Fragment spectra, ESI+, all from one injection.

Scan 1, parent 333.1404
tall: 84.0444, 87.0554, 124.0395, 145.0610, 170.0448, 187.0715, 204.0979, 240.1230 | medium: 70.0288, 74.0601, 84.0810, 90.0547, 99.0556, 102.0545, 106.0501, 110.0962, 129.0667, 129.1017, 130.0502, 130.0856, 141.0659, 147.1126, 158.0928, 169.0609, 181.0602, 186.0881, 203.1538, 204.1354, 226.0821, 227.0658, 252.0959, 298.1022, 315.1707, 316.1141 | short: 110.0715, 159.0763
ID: Fragment formulas: 204.0979 C7H14N3O4+, 187.0715 C7H11N2O4+, 87.0554 C3H7N2O+. C12H21N4O7+; most likely C12H20N4O7 as [M+H]+. No structure assigned. Class: Carboxylic acids and derivatives. Estimated probability 0.99. Elutes at 53 s. Energy setting: 32.
Candidates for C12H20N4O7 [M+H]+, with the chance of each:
11% CC(NC(=O)C(CC(N)=O)NC(=O)CCC(N)C(=O)O)C(=O)O (in silico)
89% something else

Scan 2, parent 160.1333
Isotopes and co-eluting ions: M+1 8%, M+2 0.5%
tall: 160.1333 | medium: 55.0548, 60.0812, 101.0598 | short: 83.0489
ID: Assigned ions: 101.0598 C5H9O2+, 60.0812 C3H10N+, 55.0548 C4H7+. The ion is C8H18NO2+. Estimated probability 1.00. Elutes at 54 s. Energy setting: 32.

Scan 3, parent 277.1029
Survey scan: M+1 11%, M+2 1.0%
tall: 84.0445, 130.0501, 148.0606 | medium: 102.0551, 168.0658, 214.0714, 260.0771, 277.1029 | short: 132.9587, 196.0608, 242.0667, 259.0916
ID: Assigned ions: 148.0606 C5H10NO4+, 130.0501 C5H8NO3+, 84.0445 C4H6NO+. C10H16N2O7, seen as [M+H]+. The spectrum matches .gamma.-Glutamyl-L-glutamic Acid, NC(CCC(=O)NC(CCC(=O)O)C(=O)O)C(=O)O (MSI level 2). Compound class: Organic acids and derivatives / Carboxylic acids and derivatives. Elutes at 54 s. Energy setting: 32.

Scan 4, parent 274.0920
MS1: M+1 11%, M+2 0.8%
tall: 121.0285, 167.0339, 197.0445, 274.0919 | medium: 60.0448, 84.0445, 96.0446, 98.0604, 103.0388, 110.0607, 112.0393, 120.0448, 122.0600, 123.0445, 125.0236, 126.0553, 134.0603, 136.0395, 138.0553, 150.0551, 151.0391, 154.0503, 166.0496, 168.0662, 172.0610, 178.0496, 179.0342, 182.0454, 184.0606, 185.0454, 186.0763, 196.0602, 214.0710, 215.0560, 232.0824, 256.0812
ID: Main product ions: 197.0445 C9H9O5+, 167.0339 C8H7O4+, 151.0391 C8H7O3+, 121.0285 C7H5O2+. The ion is C11H16NO7+. Class: Organooxygen compounds. Estimated probability 1.00. Elutes at 54 s. Energy setting: 32.

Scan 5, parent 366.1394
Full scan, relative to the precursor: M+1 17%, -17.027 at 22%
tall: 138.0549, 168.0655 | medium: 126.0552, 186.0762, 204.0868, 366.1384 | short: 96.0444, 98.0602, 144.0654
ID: Fragments: 204.0868 C8H14NO5+, 168.0655 C8H10NO3+, 138.0549 C7H8NO2+, 126.0552 C6H8NO2+. The ion is C14H24NO10+. Class: Organooxygen compounds. Estimated probability 1.00. Elutes at 54 s. Energy setting: 32.

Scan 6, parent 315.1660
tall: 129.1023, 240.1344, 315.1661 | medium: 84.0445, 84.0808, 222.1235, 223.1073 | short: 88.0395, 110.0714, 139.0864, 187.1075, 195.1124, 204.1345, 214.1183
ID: The ion is C13H23N4O5+. Estimated probability 0.94. Elutes at 54 s. Energy setting: 32.
Candidates, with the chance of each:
18% Glu-Lys-Gly, NCCCCC(NC(=O)C(N)CCC(=O)O)C(=O)NCC(=O)O as [M+H-H2O]+
4% NCCCCC(NC(=O)C1CCC(=O)N1)C(=O)NCC(=O)O as [M+H]+ (in silico)
78% something else

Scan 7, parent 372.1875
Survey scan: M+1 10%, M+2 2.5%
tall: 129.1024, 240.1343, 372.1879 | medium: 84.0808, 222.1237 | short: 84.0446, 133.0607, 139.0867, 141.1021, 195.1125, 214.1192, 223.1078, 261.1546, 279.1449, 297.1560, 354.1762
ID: Peaks explained: 240.1343 C11H18N3O3+, 222.1237 C11H16N3O2+, 129.1024 C6H13N2O+, 84.0808 C5H10N+. C15H26N5O6+; most likely C15H25N5O6 as [M+H]+. No structure assigned. Class: Polypeptides. Estimated probability 0.97. Elutes at 54 s. Energy setting: 32.
Candidates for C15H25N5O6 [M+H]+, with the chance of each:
20% NCCCCC(NC(=O)C1CCC(=O)N1)C(=O)NCC(=O)NCC(=O)O (in silico)
80% something else

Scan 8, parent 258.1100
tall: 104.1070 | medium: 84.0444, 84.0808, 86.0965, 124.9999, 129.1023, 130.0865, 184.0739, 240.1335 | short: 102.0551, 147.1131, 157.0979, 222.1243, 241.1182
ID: Peaks explained: 124.9999 C2H6O4P+, 104.1070 C5H14NO+, 84.0808 C5H10N+. The ion is C8H21NO6P+. Class: Glycerophospholipids. Estimated probability 0.99. Elutes at 54 s. Energy setting: 32.

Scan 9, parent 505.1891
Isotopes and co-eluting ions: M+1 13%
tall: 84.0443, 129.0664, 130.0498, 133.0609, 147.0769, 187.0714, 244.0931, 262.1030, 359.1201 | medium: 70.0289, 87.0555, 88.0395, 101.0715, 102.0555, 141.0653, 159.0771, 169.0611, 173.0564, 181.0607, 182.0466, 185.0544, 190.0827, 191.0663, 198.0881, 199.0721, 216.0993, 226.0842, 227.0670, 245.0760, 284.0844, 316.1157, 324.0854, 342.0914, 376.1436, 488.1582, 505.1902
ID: Main product ions: 262.1030 C9H16N3O6+, 244.0931 C9H14N3O5+, 147.0769 C5H11N2O3+, 133.0609 C4H9N2O3+. C18H29N6O11+; most likely C18H28N6O11 as [M+H]+. No structure assigned. Class: Polypeptides. Estimated probability 0.97. Elutes at 55 s. Energy setting: 32.

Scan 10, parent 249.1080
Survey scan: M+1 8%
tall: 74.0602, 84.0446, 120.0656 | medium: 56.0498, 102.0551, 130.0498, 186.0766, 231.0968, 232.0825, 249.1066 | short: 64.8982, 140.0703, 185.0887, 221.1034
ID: Fragments: 231.0968 C9H15N2O5+, 130.0498 C5H8NO3+, 120.0656 C4H10NO3+, 102.0551 C4H8NO2+, 84.0446 C4H6NO+, 74.0602 C3H8NO+. The ion is C9H17N2O6+. Class: Carboxylic acids and derivatives. Estimated probability 1.00. Elutes at 55 s. Energy setting: 32.

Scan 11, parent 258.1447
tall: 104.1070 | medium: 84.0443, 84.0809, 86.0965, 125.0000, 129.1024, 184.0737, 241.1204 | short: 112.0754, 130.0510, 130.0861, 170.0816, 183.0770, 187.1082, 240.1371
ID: Fragments: 129.1024 C6H13N2O+, 104.1070 C5H14NO+, 86.0965 C5H12N+, 84.0809 C5H10N+. The ion is C11H20N3O4+. Class: Carboxylic acids and derivatives. Estimated probability 0.95. Elutes at 55 s. Energy setting: 32.

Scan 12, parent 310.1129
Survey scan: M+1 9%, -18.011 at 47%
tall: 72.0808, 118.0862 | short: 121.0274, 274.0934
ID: Peaks explained: 118.0862 C5H12NO2+, 72.0808 C4H10N+. C11H20NO9+; most likely C11H19NO9 as [M+H]+. No structure assigned. Class: Carboxylic acids and derivatives. Estimated probability 0.89. Elutes at 55 s. Energy setting: 32.
Candidates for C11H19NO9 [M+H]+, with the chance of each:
16% CC(C)C(NC(=O)C(O)C(O)C(O)C(O)C(=O)O)C(=O)O (in silico)
84% something else

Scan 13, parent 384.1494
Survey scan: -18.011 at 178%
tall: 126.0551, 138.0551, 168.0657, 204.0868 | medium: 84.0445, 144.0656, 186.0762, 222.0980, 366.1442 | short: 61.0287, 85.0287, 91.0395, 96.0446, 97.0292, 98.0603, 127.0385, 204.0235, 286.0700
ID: Main product ions: 204.0868 C8H14NO5+, 138.0551 C7H8NO2+, 126.0551 C6H8NO2+. Gal.beta.1-4GlcNAc, CC(=O)NC1C(O)OC(CO)C(OC2OC(CO)C(O)C(O)C2O)C1O or a close isomer (C14H25NO11, [M+H]+). Class: Organooxygen compounds. Estimated probability 1.00. Elutes at 56 s. Energy setting: 32.
Candidates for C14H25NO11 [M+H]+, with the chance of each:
28% Gal.beta.1-4GlcNAc, CC(=O)NC1C(O)OC(CO)C(OC2OC(CO)C(O)C(O)C2O)C1O
14% Glycan Lacto-N-biose, CC(=O)NC1C(O)OC(CO)C(O)C1OC1OC(CO)C(O)C(O)C1O
7% beta-Galp-(1->6)-GlcNAcp, CC(=O)NC1C(O)OC(COC2OC(CO)C(O)C(O)C2O)C(O)C1O
3% beta-GalpNAc-(1->2)-Galp, CC(=O)NC1C(OC2C(O)OC(CO)C(O)C2O)OC(CO)C(O)C1O
48% something else

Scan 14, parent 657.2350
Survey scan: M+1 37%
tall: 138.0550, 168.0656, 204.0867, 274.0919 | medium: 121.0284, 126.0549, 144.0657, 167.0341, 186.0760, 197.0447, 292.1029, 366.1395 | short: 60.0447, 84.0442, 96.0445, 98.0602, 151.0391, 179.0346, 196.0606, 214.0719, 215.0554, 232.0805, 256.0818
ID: 3'-SLN, CC(=O)NC1C(O)OC(CO)C(OC2OC(CO)C(O)C(OC3(C(=O)O)CC(O)C(NC(C)=O)C(C(O)C(O)CO)O3)C2O)C1O or a close isomer (C25H42N2O19, [M+H-H2O]+). Class: Organooxygen compounds. Estimated probability 1.00. Elutes at 57 s. Energy setting: 32.
Candidates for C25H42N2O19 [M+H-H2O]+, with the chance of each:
10% Adgggg, CC(=O)NC1C(O)CC(OC2C(O)C(CO)OC(OC3C(O)C(CO)OC(O)C3NC(C)=O)C2O)(C(=O)O)OC1C(O)C(O)CO
9% beta-Galp-(1->3)-[beta-Neup5Ac-(2->6)]-GalpNAc, CC(=O)NC1C(O)CC(OCC2OC(O)C(NC(C)=O)C(OC3OC(CO)C(O)C(O)C3O)C2O)(C(=O)O)OC1C(O)C(O)CO
8% 3'-SLN, CC(=O)NC1C(O)OC(CO)C(OC2OC(CO)C(O)C(OC3(C(=O)O)CC(O)C(NC(C)=O)C(C(O)C(O)CO)O3)C2O)C1O
7% CC(=O)NC1C(O)OC(COC2(C(=O)O)CC(O)C(NC(C)=O)C(C(O)C(O)CO)O2)C(OC2OC(CO)C(O)C(O)C2O)C1O
66% something else

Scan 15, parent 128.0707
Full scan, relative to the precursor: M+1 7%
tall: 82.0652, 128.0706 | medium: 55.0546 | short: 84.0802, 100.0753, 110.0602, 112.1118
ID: Peaks explained: 82.0652 C5H8N+, 55.0546 C4H7+. The ion is C6H10NO2+. Estimated probability 1.00. Elutes at 57 s. Energy setting: 32.

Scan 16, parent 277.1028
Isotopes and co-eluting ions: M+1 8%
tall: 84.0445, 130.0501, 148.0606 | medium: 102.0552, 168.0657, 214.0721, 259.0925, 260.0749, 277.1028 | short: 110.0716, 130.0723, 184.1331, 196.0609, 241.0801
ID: Main product ions: 148.0606 C5H10NO4+, 130.0501 C5H8NO3+, 102.0552 C4H8NO2+, 84.0445 C4H6NO+. [M+H]+, C10H16N2O7, NC(CCC(=O)NC(CCC(=O)O)C(=O)O)C(=O)O, .gamma.-Glutamyl-L-glutamic Acid [level 2]. Compound class: Carboxylic acids and derivatives. Elutes at 57 s. Energy setting: 32.

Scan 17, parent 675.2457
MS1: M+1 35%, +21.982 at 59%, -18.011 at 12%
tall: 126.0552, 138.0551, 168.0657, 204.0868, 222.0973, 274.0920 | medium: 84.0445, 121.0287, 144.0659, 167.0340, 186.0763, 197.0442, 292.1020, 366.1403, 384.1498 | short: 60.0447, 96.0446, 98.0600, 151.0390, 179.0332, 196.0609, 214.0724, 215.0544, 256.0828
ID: Main product ions: 204.0868 C8H14NO5+, 138.0551 C7H8NO2+. Level 2: 3'-SLN | C25H42N2O19 | [M+H]+ | OC1CC(OC2C(O)C(CO)OC(OC3C(CO)OC(O)C(NC(C)=O)C3O)C2O)(C(=O)O)OC(C(O)C(O)CO)C1NC(C)=O The isomer 6'-SLN (CC(=O)NC1C(O)OC(CO)C(OC2OC(COC3(C(=O)O)CC(O)C(NC(C)=O)C(C(O)C(O)CO)O3)C(O)C(O)C2O)C1O) fits about as well. (Organic oxygen compounds > Organooxygen compounds). Elutes at 57 s. Energy setting: 32.

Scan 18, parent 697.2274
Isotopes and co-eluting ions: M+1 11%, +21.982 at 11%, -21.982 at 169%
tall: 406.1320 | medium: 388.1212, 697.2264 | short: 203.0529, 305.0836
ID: Peaks explained: 406.1320 C14H25NNaO11+, 388.1212 C14H23NNaO10+. 6'-SLN, CC(=O)NC1C(O)OC(CO)C(OC2OC(COC3(C(=O)O)CC(O)C(NC(C)=O)C(C(O)C(O)CO)O3)C(O)C(O)C2O)C1O or a close isomer (C25H42N2O19, [M+Na]+). Class: Organooxygen compounds. Estimated probability 1.00. Elutes at 57 s. Energy setting: 32.
Candidates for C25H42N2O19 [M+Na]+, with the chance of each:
7% CC(=O)NC1C(O)OC(COC2(C(=O)O)CC(O)C(NC(C)=O)C(C(O)C(O)CO)O2)C(OC2OC(CO)C(O)C(O)C2O)C1O
7% 3'-SLN, CC(=O)NC1C(O)OC(CO)C(OC2OC(CO)C(O)C(OC3(C(=O)O)CC(O)C(NC(C)=O)C(C(O)C(O)CO)O3)C2O)C1O
7% CC(=O)NC1C(O)OC(CO)C(OC2OC(CO)C(OC3(C(=O)O)CC(O)C(NC(C)=O)C(C(O)C(O)CO)O3)C(O)C2O)C1O
6% 6'-SLN, CC(=O)NC1C(O)OC(CO)C(OC2OC(COC3(C(=O)O)CC(O)C(NC(C)=O)C(C(O)C(O)CO)O3)C(O)C(O)C2O)C1O
4% Adgggg, CC(=O)NC1C(O)CC(OC2C(O)C(CO)OC(OC3C(O)C(CO)OC(O)C3NC(C)=O)C2O)(C(=O)O)OC1C(O)C(O)CO
69% something else

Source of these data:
Sample origin: Homo sapiens
MS platform: Thermo Q Exactive HF-X Orbitrap
Clinical group: low semen quality
Birth outcome: Live birth
Material: seminal plasma
Sample metadata: seminal quality: LSQ; chromatography: Reversed phase; Acquity UPLC HSS T3 C18 (100 x 2.1mm, 1.8um)
Study: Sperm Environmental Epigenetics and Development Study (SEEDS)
